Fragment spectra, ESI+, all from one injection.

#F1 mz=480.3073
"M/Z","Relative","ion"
"95.086","38",""
"102.091","30",""
"109.101","48","C8H13+"
"121.101","31",""
"123.117","74","C9H15+"
"165.163","38",""
"195.138","89","C12H19O2+"
"202.107","57","C9H16NO4+"
"209.153","46","C13H21O2+"
"255.158","58","C14H23O4+"
"339.289","1000","C21H39O3+"
"424.296","33",""
-> LPE 18:1, C23H46NO7P, [M+H]+; lysophosphatidylethanolamine by its class-specific fragments. Elutes at 20.1 min.

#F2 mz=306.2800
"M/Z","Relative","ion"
"95.086","132","C7H11+"
"99.080","73","C6H11O+"
"109.101","201","C8H13+"
"113.096","122","C7H13O+"
"123.117","71","C9H15+"
"127.112","486","C8H15O+"
"138.128","49","C9H16N+"
"141.127","110","C9H17O+"
"152.143","48","C10H18N+"
"155.143","148","C10H19O+"
"166.159","94","C11H20N+"
"180.174","270","C12H22N+"
"190.159","64","C13H20N+"
"208.169","72","C13H22NO+"
"226.180","68",""
"278.284","130","C19H36N+"
"288.268","169","C20H34N+"
"306.279","1000","C20H36NO+ (precursor)"
-> The ion is C20H36NO+. Elutes at 21.2 min.

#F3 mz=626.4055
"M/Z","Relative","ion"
"133.065","61","C9H9O+"
"135.080","474","C9H11O+"
"173.096","178","C12H13O+"
"191.106","41","C12H15O2+"
"235.132","36",""
"253.143","63","C14H21O4+"
"285.148","427","C18H21O3+"
"309.205","159","C18H29O4+"
"341.210","1000","C22H29O3+"
"417.203","34",""
-> Ion C37H56NO7+, likely [M+NH4]+ of C37H52O7; structure open. Class: Benzene and substituted derivatives. Elutes at 22.0 min.

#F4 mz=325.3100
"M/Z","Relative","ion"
"95.086","740","C7H11+"
"97.101","486","C7H13+"
"99.080","163","C6H11O+"
"109.101","1000","C8H13+"
"111.117","458","C8H15+"
"121.101","202","C9H13+"
"123.117","860","C9H15+"
"125.132","154","C9H17+"
"135.081","282",""
"135.116","172","C10H15+"
"137.132","579","C10H17+"
"141.127","238","C9H17O+"
"149.132","242","C11H17+"
"151.148","418","C11H19+"
"163.148","184","C12H19+"
"165.163","251","C12H21+"
"177.164","153","C13H21+"
"191.179","182",""
-> Ion C21H41O2+, likely [M+H]+ of C21H40O2; structure open. Elutes at 22.1 min.

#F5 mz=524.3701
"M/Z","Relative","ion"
"104.107","52","C5H14NO+"
"184.073","1000","C5H15NO4P+"
"227.046","32",""
"239.047","200",""
"283.109","31",""
"413.054","55",""
"469.117","626",""
-> [M+H]+ of LPC 18:0, C26H54NO7P (rule-based lipid annotation). Elutes at 23.0 min.

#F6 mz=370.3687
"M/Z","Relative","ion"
"95.086","94","C7H11+"
"97.101","66","C7H13+"
"99.081","92","C6H11O+"
"106.086","385","C4H12NO2+"
"109.101","55","C8H13+"
"123.117","91","C9H15+"
"127.111","174","C8H15O+"
"144.102","69","C7H14NO2+"
"149.060","69",""
"155.143","585","C10H19O+"
"183.174","554","C12H23O+"
"211.205","196","C14H27O+"
"309.277","92",""
"310.310","373","C20H40NO+"
"324.326","578","C21H42NO+"
"328.081","208",""
"340.322","58","C21H42NO2+"
"352.356","1000","C23H46NO+"
-> The ion is C23H48NO2+. Elutes at 24.0 min.
Possible structures for C23H47NO2 [M+H]+ (probability): 0.05 CCCCCCCCCCCCCCCCCNCCCCCC(=O)O; 0.05 2-[2-hydroxyethyl(nonadec-1-enyl)amino]ethanol, CCCCCCCCCCCCCCCCCC=CN(CCO)CCO; 0.90 something else

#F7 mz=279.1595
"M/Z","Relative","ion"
"95.086","206","C7H11+"
"97.101","147","C7H13+"
"109.101","202","C8H13+"
"111.080","179","C7H11O+"
"111.117","111","C8H15+"
"121.101","146","C9H13+"
"123.117","198","C9H15+"
"125.096","143","C8H13O+"
"135.117","118","C10H15+"
"137.133","143","C10H17+"
"139.111","152","C9H15O+"
"149.023","1000","C8H5O3+"
"149.133","99","C11H17+"
"153.128","135","C10H17O+"
"167.143","114","C11H19O+"
"177.164","101","C13H21+"
"195.174","91","C13H23O+"
"261.258","162",""
-> Ion C16H23O4+, likely [M+H]+ of C16H22O4; structure open. Class: Benzene and substituted derivatives. Elutes at 24.6 min.
Possible structures for C16H22O4 [M+H]+ (probability): 0.24 Dibutyl phthalate, CCCCOC(=O)c1ccccc1C(=O)OCCCC; 0.08 Diisobutyl phthalate, CC(C)COC(=O)c1ccccc1C(=O)OCC(C)C; 0.05 Octyl hydrogen phthalate, CCCCCCCCOC(=O)c1ccccc1C(=O)O; 0.04 MEHP, CCCCC(CC)COC(=O)c1ccccc1C(=O)O; 0.59 something else

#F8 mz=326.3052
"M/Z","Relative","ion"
"95.086","297","C7H11+"
"97.101","244","C7H13+"
"109.101","376","C8H13+"
"111.117","111","C8H15+"
"123.117","206","C9H15+"
"125.132","28",""
"137.132","83","C10H17+"
"151.148","37","C11H19+"
"249.258","119","C18H33+"
"267.268","775","C18H35O+"
"284.294","37","C18H38NO+"
"296.295","29",""
"298.310","513","C19H40NO+"
"308.294","158","C20H38NO+"
"326.307","1000","C20H40NO2+ (precursor)"
-> Ion C20H40NO2+, likely [M+H]+ of C20H39NO2; structure open. Elutes at 25.8 min.
Possible structures for C20H39NO2 [M+H]+ (probability): 0.24 N-(2-oxoethyl)octadecanamide, CCCCCCCCCCCCCCCCCC(=O)NCC=O; 0.76 something else

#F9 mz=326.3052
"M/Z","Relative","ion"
"267.250","146",""
"298.275","1000","C18H36NO2+"
"308.294","112","C20H38NO+"
-> The ion is C20H40NO2+. Elutes at 25.8 min.

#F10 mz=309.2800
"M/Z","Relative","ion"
"95.086","181","C7H11+"
"97.101","96","C7H13+"
"109.101","189","C8H13+"
"111.117","87","C8H15+"
"113.060","87","C6H9O2+"
"123.117","171","C9H15+"
"137.133","195","C10H17+"
"141.091","127","C8H13O2+"
"151.112","58","C10H15O+"
"151.148","78","C11H19+"
"165.128","109","C11H17O+"
"165.164","94","C12H21+"
"179.143","72","C12H19O+"
"179.180","67","C13H23+"
"183.138","155","C11H19O2+"
"207.174","76","C14H23O+"
"291.268","175","C20H35O+"
"309.279","1000","C20H37O2+ (precursor)"
-> The ion is C20H37O2+. Elutes at 25.8 min.

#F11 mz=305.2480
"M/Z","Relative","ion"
"111.117","129","C8H15+"
"135.080","1000","C9H11O+"
"136.084","586",""
"148.083","143",""
"149.096","507","C10H13O+"
"150.099","585",""
"151.075","514","C9H11O2+"
"152.079","440",""
"165.091","661","C10H13O2+"
"166.094","668",""
"175.112","316","C12H15O+"
"176.115","535",""
"179.107","174","C11H15O2+"
"180.110","258",""
"203.142","205","C14H19O+"
"204.146","455",""
"288.270","143",""
"305.243","301",""
-> The ion is C20H33O2+. Elutes at 26.0 min.

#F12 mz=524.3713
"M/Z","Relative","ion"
"104.107","455","C5H14NO+"
"184.073","1000","C5H15NO4P+"
"506.359","80","C26H53NO6P+"
"524.372","193","C26H55NO7P+ (precursor)"
-> Fragments are those of a lysophosphatidylcholine. Mass fits LPC 18:0, C26H54NO7P, as [M+H]+. Elutes at 26.2 min.

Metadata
Species: Homo sapiens
Mass spectrometer: LTQ Orbitrap Velos
Preparation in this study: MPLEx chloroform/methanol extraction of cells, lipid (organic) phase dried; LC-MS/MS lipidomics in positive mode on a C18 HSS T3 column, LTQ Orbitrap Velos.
Sample metadata: time: 12 h; material: primary lung fibroblasts; treatment: icMERS-CoV infection; method: lipidomics LC-MS/MS, HSST3 column, positive mode
Project: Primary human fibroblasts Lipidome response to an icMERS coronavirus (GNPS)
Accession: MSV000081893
